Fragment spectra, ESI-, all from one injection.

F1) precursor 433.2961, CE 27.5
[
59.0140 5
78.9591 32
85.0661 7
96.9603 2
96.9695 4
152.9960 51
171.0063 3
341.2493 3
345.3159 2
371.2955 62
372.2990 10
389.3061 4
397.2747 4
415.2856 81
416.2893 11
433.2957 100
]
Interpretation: The ion is C26H41O5-. Estimated probability 0.96.

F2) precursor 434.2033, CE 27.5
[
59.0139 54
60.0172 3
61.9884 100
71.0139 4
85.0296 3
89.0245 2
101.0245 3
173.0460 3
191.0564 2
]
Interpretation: Formula only (level 4): ion C19H32NO10-; adduct uncertain.

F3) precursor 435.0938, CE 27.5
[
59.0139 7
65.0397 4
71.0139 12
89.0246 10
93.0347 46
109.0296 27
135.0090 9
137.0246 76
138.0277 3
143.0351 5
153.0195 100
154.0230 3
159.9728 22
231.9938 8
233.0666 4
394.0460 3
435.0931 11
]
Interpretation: Ion C20H19O11-, likely [M-H]- of C20H20O11; structure open. Estimated probability 0.96.

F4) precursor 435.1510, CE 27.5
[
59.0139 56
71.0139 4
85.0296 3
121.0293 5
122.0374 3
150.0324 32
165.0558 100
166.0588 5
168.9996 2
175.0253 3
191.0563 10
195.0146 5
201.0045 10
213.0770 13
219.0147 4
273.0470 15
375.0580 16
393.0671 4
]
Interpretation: The ion is C18H27O12-. Likely class: Organooxygen compounds. Estimated probability 0.99.

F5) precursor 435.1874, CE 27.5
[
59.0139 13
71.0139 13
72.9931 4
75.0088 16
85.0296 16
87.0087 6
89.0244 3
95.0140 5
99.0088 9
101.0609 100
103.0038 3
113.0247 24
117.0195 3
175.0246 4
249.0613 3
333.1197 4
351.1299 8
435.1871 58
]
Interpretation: Ion C19H31O11-, likely [M-H]- of C19H32O11; structure open. Estimated probability 0.99.

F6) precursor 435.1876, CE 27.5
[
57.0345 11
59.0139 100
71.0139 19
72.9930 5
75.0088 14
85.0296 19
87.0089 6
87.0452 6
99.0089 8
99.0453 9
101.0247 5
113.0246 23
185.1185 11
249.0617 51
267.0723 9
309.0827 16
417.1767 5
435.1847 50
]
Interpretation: No annotation.

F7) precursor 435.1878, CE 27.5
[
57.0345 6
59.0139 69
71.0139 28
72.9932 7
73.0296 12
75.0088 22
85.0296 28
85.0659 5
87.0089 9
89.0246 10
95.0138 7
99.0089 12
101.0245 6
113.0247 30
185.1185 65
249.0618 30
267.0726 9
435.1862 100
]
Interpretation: The ion is C19H31O11-. Likely class: Fatty Acyls. Estimated probability 1.00.

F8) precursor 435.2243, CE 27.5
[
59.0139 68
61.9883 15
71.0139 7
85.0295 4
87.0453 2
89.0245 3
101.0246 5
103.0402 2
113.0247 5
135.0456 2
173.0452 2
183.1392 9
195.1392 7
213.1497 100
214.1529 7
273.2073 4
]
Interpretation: The ion is C20H35O10-. Likely class: Fatty Acyls. Estimated probability 0.99.

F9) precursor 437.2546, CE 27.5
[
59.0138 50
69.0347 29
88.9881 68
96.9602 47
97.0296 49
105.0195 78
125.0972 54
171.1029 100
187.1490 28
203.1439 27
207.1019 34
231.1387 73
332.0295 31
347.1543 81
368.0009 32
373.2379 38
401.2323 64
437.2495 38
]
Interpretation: The ion is C24H37O7-. Estimated probability 0.93.

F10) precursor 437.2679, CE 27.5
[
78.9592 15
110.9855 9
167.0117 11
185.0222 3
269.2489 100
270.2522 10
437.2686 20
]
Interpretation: Ion C21H42O7P-, likely [M-H]- of C21H43O7P; structure open. Likely class: Glycerophospholipids. Estimated probability 0.99.
Possible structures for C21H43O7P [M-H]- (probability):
  0.15 CCCCCCCCCCCCCCCCC(=O)OCC(O)COP(=O)(O)OC (in silico)
  0.03 CCCCCCCCCCCCCCCCC(=O)OC(CO)COP(=O)(O)OC (in silico)
  0.82 other

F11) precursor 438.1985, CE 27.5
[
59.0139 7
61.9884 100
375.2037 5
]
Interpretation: Level 4: C18H32NO11-.

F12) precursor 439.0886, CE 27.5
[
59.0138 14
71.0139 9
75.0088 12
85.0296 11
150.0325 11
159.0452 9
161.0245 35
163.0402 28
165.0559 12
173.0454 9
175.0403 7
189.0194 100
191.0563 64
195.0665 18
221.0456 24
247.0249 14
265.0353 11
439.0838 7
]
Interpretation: Ion C19H19O12-, likely [M-H]- of C19H20O12; structure open. Likely class: Organooxygen compounds. Estimated probability 0.98.

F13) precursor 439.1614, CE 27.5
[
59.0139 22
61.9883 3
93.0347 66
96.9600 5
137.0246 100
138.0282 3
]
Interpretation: Ion C21H27O10-, likely [M-H]- of C21H28O10; structure open. Estimated probability 0.98.

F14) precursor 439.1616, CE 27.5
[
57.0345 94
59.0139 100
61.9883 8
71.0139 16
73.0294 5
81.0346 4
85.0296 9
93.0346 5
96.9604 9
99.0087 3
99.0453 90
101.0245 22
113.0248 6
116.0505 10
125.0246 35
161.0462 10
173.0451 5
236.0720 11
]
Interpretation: Ion C21H27O10-, likely [M-H]- of C21H28O10; structure open. Estimated probability 0.98.
Possible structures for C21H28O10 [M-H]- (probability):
  0.08 CC(O)(CC(=O)O)CC(=O)OCC1OC(OCC=Cc2ccccc2)C(O)C(O)C1O (in silico)
  0.07 Longumoside B, CC(CC(=O)O)(CC(=O)O)OCC1OC(OCC=Cc2ccccc2)C(O)C(O)C1O
  0.85 other

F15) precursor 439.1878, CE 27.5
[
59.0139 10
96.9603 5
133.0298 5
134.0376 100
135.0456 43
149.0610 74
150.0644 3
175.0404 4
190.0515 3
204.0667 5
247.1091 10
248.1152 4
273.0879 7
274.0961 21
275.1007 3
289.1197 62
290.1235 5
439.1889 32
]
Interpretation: C24H28N2O6, [M-H]-: Diferuloyl putrescine or an isomer (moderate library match). c1cc(O)c(OC)cc1C=CC(=O)NCCCCNC(=O)C=Cc1ccc(O)c(OC)c1. (Phenols).

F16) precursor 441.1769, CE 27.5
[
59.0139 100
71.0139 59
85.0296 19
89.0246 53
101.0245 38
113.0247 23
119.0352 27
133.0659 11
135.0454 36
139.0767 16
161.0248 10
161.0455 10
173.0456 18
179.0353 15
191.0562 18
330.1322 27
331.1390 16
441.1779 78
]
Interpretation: Ion C21H29O10-, likely [M-H]- of C21H30O10; structure open. Likely class: Prenol lipids. Estimated probability 0.97.
Possible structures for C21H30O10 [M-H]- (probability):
  0.45 CC(C=CC1(O)C(C)=CC(=O)CC1(C)COC1OC(CO)C(O)C(O)C1O)=CC(=O)O
  0.11 CC(C=CC1(O)C(COC2OC(CO)C(O)C(O)C2O)=CC(=O)CC1(C)C)=CC(=O)O
  0.44 other

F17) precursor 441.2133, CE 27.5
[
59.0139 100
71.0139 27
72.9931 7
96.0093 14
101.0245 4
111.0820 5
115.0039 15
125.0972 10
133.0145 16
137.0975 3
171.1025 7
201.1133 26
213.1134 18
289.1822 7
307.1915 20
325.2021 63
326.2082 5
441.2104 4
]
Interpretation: Ion C22H33O9-, likely [M-H]- of C22H34O9; structure open. Estimated probability 0.98.

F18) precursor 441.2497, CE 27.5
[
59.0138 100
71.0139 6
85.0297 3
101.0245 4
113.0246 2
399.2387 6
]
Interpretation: The ion is C23H37O8-. Estimated probability 0.98.

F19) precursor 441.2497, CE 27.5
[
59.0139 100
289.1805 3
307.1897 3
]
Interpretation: The ion is C23H37O8-. Estimated probability 0.96.

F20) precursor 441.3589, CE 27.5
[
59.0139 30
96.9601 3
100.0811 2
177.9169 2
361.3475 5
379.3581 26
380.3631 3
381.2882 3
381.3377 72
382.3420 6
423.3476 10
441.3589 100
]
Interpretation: The ion is C26H49O5-. Estimated probability 1.00.

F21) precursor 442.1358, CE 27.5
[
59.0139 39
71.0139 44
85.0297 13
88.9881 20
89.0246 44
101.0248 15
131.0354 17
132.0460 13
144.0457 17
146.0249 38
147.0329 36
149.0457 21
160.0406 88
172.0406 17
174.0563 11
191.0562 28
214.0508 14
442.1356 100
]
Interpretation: Ion C19H24NO11-, likely [M-H]- of C19H25NO11; structure open. Estimated probability 0.99.

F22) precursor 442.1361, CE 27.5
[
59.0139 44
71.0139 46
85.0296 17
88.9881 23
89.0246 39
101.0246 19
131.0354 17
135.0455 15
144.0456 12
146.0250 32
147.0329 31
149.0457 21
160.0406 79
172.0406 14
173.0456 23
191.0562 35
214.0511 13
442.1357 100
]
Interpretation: Ion C19H24NO11-, likely [M-H]- of C19H25NO11; structure open. Estimated probability 0.98.

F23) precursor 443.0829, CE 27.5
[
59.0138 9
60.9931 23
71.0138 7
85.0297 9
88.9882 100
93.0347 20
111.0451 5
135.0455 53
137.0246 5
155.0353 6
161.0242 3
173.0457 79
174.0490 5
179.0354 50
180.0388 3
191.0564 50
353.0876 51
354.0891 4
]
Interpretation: Best formula C18H20O13 as [M-H]-; not identified further.

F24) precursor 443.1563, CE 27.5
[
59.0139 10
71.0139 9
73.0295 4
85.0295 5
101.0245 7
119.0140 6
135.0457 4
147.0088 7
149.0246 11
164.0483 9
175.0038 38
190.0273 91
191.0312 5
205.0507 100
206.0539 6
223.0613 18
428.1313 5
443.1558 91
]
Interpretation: Ion C20H27O11-, likely [M-H]- of C20H28O11; structure open. Likely class: Cinnamic acids and derivatives. Estimated probability 0.99.

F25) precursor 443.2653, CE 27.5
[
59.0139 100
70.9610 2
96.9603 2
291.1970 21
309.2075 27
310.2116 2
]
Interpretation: The ion is C23H39O8-. Estimated probability 0.95.

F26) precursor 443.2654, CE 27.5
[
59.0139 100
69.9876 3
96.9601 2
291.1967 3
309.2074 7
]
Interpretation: The ion is C23H39O8-. Estimated probability 0.95.

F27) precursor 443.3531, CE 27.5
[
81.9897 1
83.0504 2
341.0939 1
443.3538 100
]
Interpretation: The ion is C29H47O3-. Estimated probability 0.96.

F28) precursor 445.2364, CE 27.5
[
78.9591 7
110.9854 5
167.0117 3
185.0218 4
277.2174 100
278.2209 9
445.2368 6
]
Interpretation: Ion C22H38O7P-, likely [M-H]- of C22H39O7P; structure open. Likely class: Glycerophospholipids. Estimated probability 0.98.
Possible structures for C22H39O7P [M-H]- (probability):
  0.13 CCC=CCC=CCC=CCCCCCCCC(=O)OCC(O)COP(=O)(O)OC (in silico)
  0.04 CCC=CCC=CCC=CCCCCCCCC(=O)OC(CO)COP(=O)(O)OC (in silico)
  0.83 other

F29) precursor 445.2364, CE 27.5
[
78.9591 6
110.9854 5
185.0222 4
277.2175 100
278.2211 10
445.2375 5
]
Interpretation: Ion C22H38O7P-, likely [M-H]- of C22H39O7P; structure open. Likely class: Glycerophospholipids. Estimated probability 0.98.
Possible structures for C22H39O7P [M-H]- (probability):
  0.13 CCC=CCC=CCC=CCCCCCCCC(=O)OCC(O)COP(=O)(O)OC (in silico)
  0.04 CCC=CCC=CCC=CCCCCCCCC(=O)OC(CO)COP(=O)(O)OC (in silico)
  0.83 other

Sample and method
Organism listed for the study: Phyllostachys edulis
MS platform: Q Exactive
Project: Reference metabolome of Phyllostachys edulis, several tissues, redundant spectra removed
